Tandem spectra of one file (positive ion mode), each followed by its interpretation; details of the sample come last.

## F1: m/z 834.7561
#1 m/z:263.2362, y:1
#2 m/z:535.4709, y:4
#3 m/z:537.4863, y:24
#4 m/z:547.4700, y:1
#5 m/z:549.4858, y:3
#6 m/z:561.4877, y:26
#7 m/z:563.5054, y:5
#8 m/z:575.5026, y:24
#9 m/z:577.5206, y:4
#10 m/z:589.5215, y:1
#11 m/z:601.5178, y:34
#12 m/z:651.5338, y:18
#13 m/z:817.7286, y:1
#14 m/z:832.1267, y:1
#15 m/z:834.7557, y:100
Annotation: Fragment formulas: 575.5026 C37H67O4+, 563.5054 C36H67O4+, 561.4877 C36H65O4+, 537.4863 C34H65O4+. Lipid: TG 49:2 (C52H96O6, [M+NH4]+). Only the total of carbons and double bonds is known. RT = 10.2 min

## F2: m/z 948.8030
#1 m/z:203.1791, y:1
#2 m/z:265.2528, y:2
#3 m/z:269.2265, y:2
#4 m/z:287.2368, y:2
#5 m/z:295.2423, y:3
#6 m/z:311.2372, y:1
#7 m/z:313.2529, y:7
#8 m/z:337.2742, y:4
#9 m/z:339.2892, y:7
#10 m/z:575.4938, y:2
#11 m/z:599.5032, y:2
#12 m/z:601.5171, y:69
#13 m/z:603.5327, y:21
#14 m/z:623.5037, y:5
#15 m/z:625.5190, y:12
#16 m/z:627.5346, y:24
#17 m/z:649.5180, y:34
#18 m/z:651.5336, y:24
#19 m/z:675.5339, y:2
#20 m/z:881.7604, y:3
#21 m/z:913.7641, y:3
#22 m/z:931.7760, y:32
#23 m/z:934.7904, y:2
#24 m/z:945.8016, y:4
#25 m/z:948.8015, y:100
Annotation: Assigned ions: 931.7760 C61H103O6+, 649.5180 C43H69O4+, 601.5171 C39H69O4+. [M+NH4]+ of TG 58:8, C61H102O6 (rule-based lipid annotation). RT = 10.2 min

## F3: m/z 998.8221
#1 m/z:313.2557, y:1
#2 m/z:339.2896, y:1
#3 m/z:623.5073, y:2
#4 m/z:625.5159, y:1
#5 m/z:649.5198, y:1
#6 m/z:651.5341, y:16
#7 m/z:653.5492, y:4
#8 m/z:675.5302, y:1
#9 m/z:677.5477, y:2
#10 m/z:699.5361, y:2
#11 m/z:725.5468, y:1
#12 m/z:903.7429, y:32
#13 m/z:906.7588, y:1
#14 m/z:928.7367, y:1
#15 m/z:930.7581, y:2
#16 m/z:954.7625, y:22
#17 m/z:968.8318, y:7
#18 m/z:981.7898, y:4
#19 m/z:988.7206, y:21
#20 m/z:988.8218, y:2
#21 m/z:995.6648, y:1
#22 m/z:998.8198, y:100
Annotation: Assigned ions: 903.7429 C59H99O6+, 653.5492 C43H73O4+, 651.5341 C43H71O4+. Level 3: TG 62:11 | C65H104O6 | [M+NH4]+. RT = 10.3 min

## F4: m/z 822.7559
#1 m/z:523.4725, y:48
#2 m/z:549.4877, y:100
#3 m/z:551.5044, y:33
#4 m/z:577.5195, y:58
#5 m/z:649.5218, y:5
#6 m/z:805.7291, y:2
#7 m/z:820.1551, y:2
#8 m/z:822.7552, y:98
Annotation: Peaks explained: 577.5195 C37H69O4+, 551.5044 C35H67O4+, 549.4877 C35H65O4+, 523.4725 C33H63O4+. Level 3: TG 48:1 | C51H96O6 | [M+NH4]+. Only the total of carbons and double bonds is known. RT = 10.3 min

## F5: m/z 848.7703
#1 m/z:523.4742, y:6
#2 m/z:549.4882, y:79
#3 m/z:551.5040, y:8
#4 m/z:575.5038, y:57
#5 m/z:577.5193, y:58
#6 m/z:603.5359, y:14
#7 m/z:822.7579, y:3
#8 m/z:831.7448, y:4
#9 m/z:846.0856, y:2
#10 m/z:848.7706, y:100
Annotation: Fragments: 603.5359 C39H71O4+, 577.5193 C37H69O4+, 575.5038 C37H67O4+, 551.5040 C35H67O4+, 549.4882 C35H65O4+, 523.4742 C33H63O4+. Lipid: TG 50:2 (C53H98O6, [M+NH4]+). RT = 10.3 min

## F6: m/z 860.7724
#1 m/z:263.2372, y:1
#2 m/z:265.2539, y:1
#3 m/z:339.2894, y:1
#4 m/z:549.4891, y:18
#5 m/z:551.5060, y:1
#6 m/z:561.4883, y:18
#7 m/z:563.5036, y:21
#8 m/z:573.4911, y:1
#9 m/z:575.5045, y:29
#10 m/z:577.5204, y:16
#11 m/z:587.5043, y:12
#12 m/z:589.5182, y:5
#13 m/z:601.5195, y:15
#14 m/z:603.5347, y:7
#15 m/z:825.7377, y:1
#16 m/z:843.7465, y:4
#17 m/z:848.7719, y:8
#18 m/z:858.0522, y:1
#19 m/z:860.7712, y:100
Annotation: Fragments: 575.5045 C37H67O4+, 563.5036 C36H67O4+, 561.4883 C36H65O4+. The ion is C54H102NO6+. RT = 10.3 min

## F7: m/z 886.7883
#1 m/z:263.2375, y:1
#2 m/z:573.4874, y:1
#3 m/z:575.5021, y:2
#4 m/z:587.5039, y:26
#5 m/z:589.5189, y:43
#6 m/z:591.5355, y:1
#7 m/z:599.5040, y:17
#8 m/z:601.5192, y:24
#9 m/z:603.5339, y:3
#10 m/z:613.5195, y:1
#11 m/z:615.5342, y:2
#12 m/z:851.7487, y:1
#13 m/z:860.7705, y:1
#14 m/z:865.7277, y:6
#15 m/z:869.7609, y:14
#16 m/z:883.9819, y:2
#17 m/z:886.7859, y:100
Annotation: Fragment formulas: 601.5192 C39H69O4+, 589.5189 C38H69O4+, 587.5039 C38H67O4+. [M+NH4]+ of TG 53:4, C56H100O6 (rule-based lipid annotation). Only the total of carbons and double bonds is known. RT = 10.3 min

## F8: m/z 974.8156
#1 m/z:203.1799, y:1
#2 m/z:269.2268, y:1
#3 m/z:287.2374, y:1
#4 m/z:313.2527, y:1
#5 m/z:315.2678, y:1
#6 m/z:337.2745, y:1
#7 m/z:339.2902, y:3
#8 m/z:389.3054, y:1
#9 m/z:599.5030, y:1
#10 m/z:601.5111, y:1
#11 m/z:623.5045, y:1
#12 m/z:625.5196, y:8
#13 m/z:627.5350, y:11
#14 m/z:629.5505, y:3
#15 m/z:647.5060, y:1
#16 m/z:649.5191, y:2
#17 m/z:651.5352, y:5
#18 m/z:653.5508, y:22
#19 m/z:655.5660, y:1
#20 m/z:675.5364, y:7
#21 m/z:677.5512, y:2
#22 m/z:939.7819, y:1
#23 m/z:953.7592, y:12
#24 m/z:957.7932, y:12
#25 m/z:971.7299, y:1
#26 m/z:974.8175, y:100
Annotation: Peaks explained: 957.7932 C63H105O6+, 653.5508 C43H73O4+, 627.5350 C41H71O4+. triacylglycerol; TG 60:9; C63H104O6; [M+NH4]+. RT = 10.3 min

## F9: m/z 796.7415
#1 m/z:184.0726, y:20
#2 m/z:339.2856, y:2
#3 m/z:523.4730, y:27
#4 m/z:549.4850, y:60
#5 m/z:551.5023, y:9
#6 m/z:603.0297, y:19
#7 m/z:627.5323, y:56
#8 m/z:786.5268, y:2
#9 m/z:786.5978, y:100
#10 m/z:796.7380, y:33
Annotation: Assigned ions: 551.5023 C35H67O4+, 523.4730 C33H63O4+. triacylglycerol; TG 46:0; C49H94O6; [M+NH4]+. Sum composition; the individual chains are not resolved. RT = 10.3 min

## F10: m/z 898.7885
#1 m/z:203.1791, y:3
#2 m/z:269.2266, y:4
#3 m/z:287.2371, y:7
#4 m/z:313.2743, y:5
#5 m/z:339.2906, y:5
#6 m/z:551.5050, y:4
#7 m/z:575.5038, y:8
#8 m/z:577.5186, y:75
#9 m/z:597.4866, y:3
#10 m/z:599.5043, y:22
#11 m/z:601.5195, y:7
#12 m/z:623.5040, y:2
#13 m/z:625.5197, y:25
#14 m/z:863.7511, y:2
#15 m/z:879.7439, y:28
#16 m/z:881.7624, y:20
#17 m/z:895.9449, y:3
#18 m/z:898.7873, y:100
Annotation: Fragments: 881.7624 C57H101O6+, 625.5197 C41H69O4+, 599.5043 C39H67O4+, 577.5186 C37H69O4+, 575.5038 C37H67O4+, 287.2371 C20H31O+. Level 3: TG 54:5 | C57H100O6 | [M+NH4]+. Sum composition; the individual chains are not resolved. RT = 10.4 min

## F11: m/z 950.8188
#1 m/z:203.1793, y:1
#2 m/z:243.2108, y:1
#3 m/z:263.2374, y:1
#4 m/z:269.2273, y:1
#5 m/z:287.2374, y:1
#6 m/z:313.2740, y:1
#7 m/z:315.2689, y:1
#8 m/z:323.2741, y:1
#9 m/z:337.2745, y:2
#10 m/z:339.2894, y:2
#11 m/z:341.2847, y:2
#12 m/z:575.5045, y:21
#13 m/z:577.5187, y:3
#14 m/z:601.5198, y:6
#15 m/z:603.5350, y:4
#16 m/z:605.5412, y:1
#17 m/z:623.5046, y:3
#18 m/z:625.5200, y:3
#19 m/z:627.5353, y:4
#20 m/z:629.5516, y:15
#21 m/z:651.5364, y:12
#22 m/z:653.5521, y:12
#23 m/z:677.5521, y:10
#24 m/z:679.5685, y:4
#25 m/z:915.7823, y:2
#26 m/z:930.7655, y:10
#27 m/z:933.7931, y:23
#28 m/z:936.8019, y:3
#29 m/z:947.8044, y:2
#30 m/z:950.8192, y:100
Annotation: Peaks explained: 933.7931 C61H105O6+, 653.5521 C43H73O4+, 629.5516 C41H73O4+, 575.5045 C37H67O4+. triacylglycerol; TG 58:7; C61H104O6; [M+NH4]+. Only the total of carbons and double bonds is known. RT = 10.4 min

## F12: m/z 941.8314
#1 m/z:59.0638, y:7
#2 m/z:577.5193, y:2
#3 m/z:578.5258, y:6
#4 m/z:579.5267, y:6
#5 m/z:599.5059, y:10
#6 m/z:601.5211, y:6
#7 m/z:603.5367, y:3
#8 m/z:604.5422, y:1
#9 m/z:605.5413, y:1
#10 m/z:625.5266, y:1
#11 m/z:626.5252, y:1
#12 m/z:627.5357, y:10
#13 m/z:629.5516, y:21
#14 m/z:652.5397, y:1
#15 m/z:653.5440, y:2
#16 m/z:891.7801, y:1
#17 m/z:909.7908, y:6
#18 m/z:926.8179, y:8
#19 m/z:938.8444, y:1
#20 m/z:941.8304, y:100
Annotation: The ion is C59H109N2O6+. This ion alone may not settle the call. RT = 10.4 min

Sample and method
Sample origin: Mus musculus
This injection: time: 10.4 months of age; treatment: Mediterranean diet (maternal); method: QTOF positive mode; material: plasma
Title: Metabolomics Workbench ST000779 - GNPS - Lipidomics pilot project for mice exposure to bisphenol A and high fat diets
